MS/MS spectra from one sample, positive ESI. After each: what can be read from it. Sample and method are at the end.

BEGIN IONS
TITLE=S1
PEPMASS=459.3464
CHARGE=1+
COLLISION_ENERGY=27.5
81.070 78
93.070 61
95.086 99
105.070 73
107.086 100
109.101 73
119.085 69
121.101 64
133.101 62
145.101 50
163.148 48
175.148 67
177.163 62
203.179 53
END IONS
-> C29H47O4+; most likely C29H46O4 as [M+H]+. No structure assigned. Class: Prenol lipids.
Peaks: 81.070 C6H9+; 93.070 C7H9+; 95.086 C7H11+; 105.070 C8H9+; 107.086 C8H11+; 109.101 C8H13+; 119.085 C9H11+; 121.101 C9H13+; 133.101 C10H13+; 145.101 C11H13+; 163.148 C12H19+; 175.148 C13H19+; 177.163 C13H21+; 203.179 C15H23+

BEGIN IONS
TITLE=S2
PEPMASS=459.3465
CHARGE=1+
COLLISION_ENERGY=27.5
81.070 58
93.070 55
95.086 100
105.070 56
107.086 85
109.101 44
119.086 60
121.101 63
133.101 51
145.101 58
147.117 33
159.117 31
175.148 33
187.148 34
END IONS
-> C29H47O4+; most likely C29H46O4 as [M+H]+. No structure assigned. Class: Prenol lipids.
Peaks: 81.070 C6H9+; 93.070 C7H9+; 95.086 C7H11+; 105.070 C8H9+; 107.086 C8H11+; 109.101 C8H13+; 119.086 C9H11+; 121.101 C9H13+; 133.101 C10H13+; 145.101 C11H13+; 147.117 C11H15+; 159.117 C12H15+; 175.148 C13H19+; 187.148 C14H19+

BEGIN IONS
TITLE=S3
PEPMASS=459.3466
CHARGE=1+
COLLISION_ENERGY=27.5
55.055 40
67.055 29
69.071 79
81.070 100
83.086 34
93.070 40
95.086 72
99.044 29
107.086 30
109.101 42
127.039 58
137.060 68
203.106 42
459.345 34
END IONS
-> Level 3: related to the [M+H]+ ion of Ergosterol peroxide, CC(C)C(C)C=CC(C)C1CCC2C1(C)CCC1C23C=CC2(CC(O)CCC12C)OO3, with +CH2O (+30.0106 Da). Formula C29H46O4, [M+H]+. The formula is firmer than the structure.
Peaks: 55.055 C4H7+; 67.055 C5H7+; 69.071 C5H9+; 81.070 C6H9+; 83.086 C6H11+; 93.070 C7H9+; 95.086 C7H11+; 107.086 C8H11+; 109.101 C8H13+; 137.060 C8H9O2+; 203.106 C13H15O2+; 459.345 C29H47O4+ precursor

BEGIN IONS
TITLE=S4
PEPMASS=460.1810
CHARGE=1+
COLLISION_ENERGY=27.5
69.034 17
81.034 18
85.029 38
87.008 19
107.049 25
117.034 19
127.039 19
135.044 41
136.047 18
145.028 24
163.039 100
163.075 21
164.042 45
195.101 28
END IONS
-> C20H30NO11+; most likely C20H26O11 as [M+NH4]+. No structure assigned.
Peaks: 69.034 C4H5O+; 81.034 C5H5O+; 85.029 C4H5O2+; 87.008 C3H3O3+; 107.049 C7H7O+; 117.034 C8H5O+; 127.039 C6H7O3+; 135.044 C8H7O2+; 145.028 C9H5O2+; 163.039 C9H7O3+; 163.075 C10H11O2+; 195.101 C11H15O3+

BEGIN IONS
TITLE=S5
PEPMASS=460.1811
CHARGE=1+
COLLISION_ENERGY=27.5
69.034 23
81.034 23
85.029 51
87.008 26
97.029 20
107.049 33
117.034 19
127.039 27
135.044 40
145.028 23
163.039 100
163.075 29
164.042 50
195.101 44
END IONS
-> C20H30NO11+; most likely C20H26O11 as [M+NH4]+. No structure assigned.
Peaks: 69.034 C4H5O+; 81.034 C5H5O+; 85.029 C4H5O2+; 87.008 C3H3O3+; 97.029 C5H5O2+; 107.049 C7H7O+; 117.034 C8H5O+; 127.039 C6H7O3+; 135.044 C8H7O2+; 145.028 C9H5O2+; 163.039 C9H7O3+; 163.075 C10H11O2+; 195.101 C11H15O3+

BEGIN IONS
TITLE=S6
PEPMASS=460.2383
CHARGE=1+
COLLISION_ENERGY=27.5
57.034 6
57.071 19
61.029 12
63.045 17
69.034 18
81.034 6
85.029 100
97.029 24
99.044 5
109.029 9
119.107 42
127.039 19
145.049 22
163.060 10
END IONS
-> C18H38NO12+; most likely C18H34O12 as [M+NH4]+. No structure assigned. Class: Organooxygen compounds.
Peaks: 57.034 C3H5O+; 57.071 C4H9+; 61.029 C2H5O2+; 63.045 C2H7O2+; 69.034 C4H5O+; 81.034 C5H5O+; 85.029 C4H5O2+; 97.029 C5H5O2+; 99.044 C5H7O2+; 109.029 C6H5O2+; 119.107 C6H15O2+; 127.039 C6H7O3+; 145.049 C6H9O4+; 163.060 C6H11O5+
Candidates for C18H34O12 [M+NH4]+, with the chance of each: CCCCOCCOC1OC(CO)C(OC2OC(CO)C(O)C(O)C2O)C(O)C1O (in silico) (0.06); CCCCOCCOC1OC(COC2OC(CO)C(O)C(O)C2O)C(O)C(O)C1O (in silico) (0.04); other (0.90)

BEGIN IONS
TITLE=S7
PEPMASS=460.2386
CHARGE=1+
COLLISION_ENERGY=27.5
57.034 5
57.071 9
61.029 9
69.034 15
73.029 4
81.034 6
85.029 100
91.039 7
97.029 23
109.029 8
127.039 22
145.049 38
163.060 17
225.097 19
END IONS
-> C18H38NO12+; most likely C18H34O12 as [M+NH4]+. No structure assigned. Class: Organooxygen compounds.
Peaks: 57.034 C3H5O+; 57.071 C4H9+; 61.029 C2H5O2+; 69.034 C4H5O+; 73.029 C3H5O2+; 81.034 C5H5O+; 85.029 C4H5O2+; 91.039 C3H7O3+; 97.029 C5H5O2+; 109.029 C6H5O2+; 127.039 C6H7O3+; 145.049 C6H9O4+; 163.060 C6H11O5+; 225.097 C8H17O7+
Candidates for C18H34O12 [M+NH4]+, with the chance of each: CCCCOCCOC1OC(CO)C(OC2OC(CO)C(O)C(O)C2O)C(O)C1O (in silico) (0.06); CCCCOCCOC1OC(COC2OC(CO)C(O)C(O)C2O)C(O)C(O)C1O (in silico) (0.04); other (0.90)

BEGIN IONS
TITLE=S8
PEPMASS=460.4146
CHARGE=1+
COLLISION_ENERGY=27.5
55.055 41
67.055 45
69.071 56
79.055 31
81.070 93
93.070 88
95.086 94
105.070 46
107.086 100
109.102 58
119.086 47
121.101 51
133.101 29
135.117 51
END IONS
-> C30H54NO2+; most likely C30H50O2 as [M+NH4]+. No structure assigned. Class: Prenol lipids.
Peaks: 55.055 C4H7+; 67.055 C5H7+; 69.071 C5H9+; 79.055 C6H7+; 81.070 C6H9+; 93.070 C7H9+; 95.086 C7H11+; 105.070 C8H9+; 107.086 C8H11+; 109.102 C8H13+; 119.086 C9H11+; 121.101 C9H13+; 133.101 C10H13+; 135.117 C10H15+
Candidates for C30H50O2 [M+NH4]+, with the chance of each: diepoxysqualene, CC(=CCCC=C(C)CCC=C(C)CCC1OC1(C)C)CCC=C(C)CCC1OC1(C)C (0.20); CC(=CCCC=C(C)CCC1OC1(C)C)CCC=C(C)CCC=C(C)CCC1OC1(C)C (0.03); other (0.77)

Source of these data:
Organism listed for the study: Prunus persica
MS platform: Q Exactive
Project: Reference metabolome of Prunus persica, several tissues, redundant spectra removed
